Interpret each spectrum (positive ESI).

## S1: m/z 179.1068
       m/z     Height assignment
   179.107        100 C11H15O2+ precursor
   133.101         46  C10H13+
   161.096         26 C11H13O+
   107.086         24   C8H11+
   105.070         11    C8H9+
    93.070         11    C7H9+
   137.060          8  C8H9O2+
   121.065          8   C8H9O+
   119.086          7   C9H11+
    91.054          7    C7H7+
    81.070          4    C6H9+
   151.112          4 C10H15O+
   109.065          4   C7H9O+
   109.101          3   C8H13+
    56.965          3
    95.085          3   C7H11+
   137.097          3  C9H13O+
   122.105          3
   134.105          2
   105.034          2   C7H5O+
   133.065          2   C9H9O+
   132.901          2
   119.050          2   C8H7O+
   123.081          2  C8H11O+
    79.054          2    C6H7+
    66.088          2
Annotation?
The ion is C11H15O2+. Estimated probability 1.00. Retention 2.4 min.

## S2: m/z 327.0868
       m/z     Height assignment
   281.081        100 C17H13O4+
   263.070         90 C17H11O3+
   327.086         25 C18H15O6+ precursor
   309.076         23 C18H13O5+
   253.086         12 C16H13O3+
   282.085          7
   265.087          7 C17H13O3+
   264.075          7
   291.064          6
   281.112          6
   137.024          5  C7H5O3+
   219.081          5 C16H11O+
   279.068          5
   235.076          4
   107.049          4
Best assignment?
Likely formula C18H14O6 ([M+H]+, ion C18H15O6+). Estimated probability 0.74. Retention 2.6 min.

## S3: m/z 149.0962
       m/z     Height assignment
   149.096        100 C10H13O+ precursor
    93.070         46    C7H9+
   107.086         34   C8H11+
    79.055         26    C6H7+
   121.101         22   C9H13+
   131.086         14  C10H11+
   105.070         12    C8H9+
    55.018         12   C3H3O+
   122.019          9
    91.054          9    C7H7+
   125.961          9
   130.966          8
   121.065          7   C8H9O+
   121.028          6
    89.940          5
   107.951          3
    81.070          3    C6H9+
   102.098          3
    56.965          3
   103.055          3    C8H7+
    69.071          2    C5H9+
Which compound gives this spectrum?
The ion is C10H13O+. Estimated probability 1.00. Retention 2.5 min.

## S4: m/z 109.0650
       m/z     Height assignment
    81.070        100    C6H9+
    87.004         81
    79.054         60    C6H7+
   109.065         59 C7H9O+ precursor
    67.055         51    C5H7+
    67.935         13
    77.999         11
    72.937         10
    96.009          7
    86.007          5
    53.039          5    C4H5+
    68.943          5
    82.073          3
Annotation?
The ion is C7H9O+. Estimated probability 1.00. Retention 2.3 min.

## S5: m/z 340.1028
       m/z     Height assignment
   164.071        100 C9H10NO2+
   141.018         12  C6H5O4+
    85.029          9  C4H5O2+
    73.029          8  C3H5O2+
    71.950          7
   144.074          6
    58.897          6
    52.925          5
Best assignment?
Likely formula C15H17NO8 ([M+H]+, ion C15H18NO8+). Likely class: Organooxygen compounds. Estimated probability 0.96. Retention 2.4 min.
Ranked candidates for C15H17NO8 [M+H]+: O=C1CCc2cc(OC3OC(C(=O)O)C(O)C(O)C3O)ccc2N1 29%; C=CC(=O)Nc1ccc(OC2OC(C(=O)O)C(O)C(O)C2O)cc1 4%; 5-Hydroxy-6-methoxyindole glucuronide, COc1cc2[nH]ccc2cc1OC1OC(C(=O)O)C(O)C(O)C1O 4%; other 63%

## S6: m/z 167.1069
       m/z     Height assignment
   107.086        100   C8H11+
    84.960         62
   149.096         48 C10H13O+
   121.101         35   C9H13+
    79.055         28    C6H7+
    93.070         27    C7H9+
   167.107         24 C10H15O2+ precursor
    57.034         17   C3H5O+
   102.970         16
   105.070         13    C8H9+
   109.065          9   C7H9O+
    80.050          9
   121.065          8   C8H9O+
   123.080          8  C8H11O+
   131.086          8  C10H11+
   120.081          7
   149.023          7
    56.965          6
   108.089          6
   116.966          6
   118.128          5
Which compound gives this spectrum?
The ion is C10H15O2+. Estimated probability 1.00. Retention 2.3 min.

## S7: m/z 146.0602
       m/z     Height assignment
   146.060        100 C9H8NO+ precursor
   119.049         24   C8H7O+
   124.015         12
   122.019         10
    91.054          8    C7H7+
   128.049          3   C9H6N+
    97.008          1
   142.026          1
   105.070          1
   119.086          1
What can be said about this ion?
The ion is C9H8NO+. Estimated probability 1.00. Retention 2.6 min.

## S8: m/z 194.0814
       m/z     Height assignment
   135.044        100  C8H7O2+
    58.066         25   C3H8N+
   105.034         23   C7H5O+
   162.055         15 C9H8NO2+
    91.054         14    C7H7+
   121.065         11   C8H9O+
    76.040          9 C2H6NO2+
   194.081          8 C10H12NO3+ precursor
    84.960          8
   135.117          8
   133.101          7
   119.086          5   C9H11+
   107.085          5   C8H11+
   135.080          5  C9H11O+
   147.080          5
   171.034          5
   105.070          4
   149.060          4
    93.070          4
   131.085          3
   147.117          3
   139.075          3
What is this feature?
The ion is C10H12NO3+. Estimated probability 1.00. Retention 2.4 min.
Ranked candidates for C10H11NO3 [M+H]+: Phenylacetylglycine, O=C(O)CNC(=O)Cc1ccccc1 36%; other 64%

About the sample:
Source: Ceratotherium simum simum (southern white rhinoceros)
MS platform: Q Exactive
Material: feces
Extract: methanol-water (1:1)
Latitude and longitude as deposited: 32.88 N, 117.23 W
Health: healthy
Sex: female
Setting: zoo
Method: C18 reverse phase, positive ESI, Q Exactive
Study: SD Zoo - Rhino fecal samples 2019
Keywords: Rhino, fecal
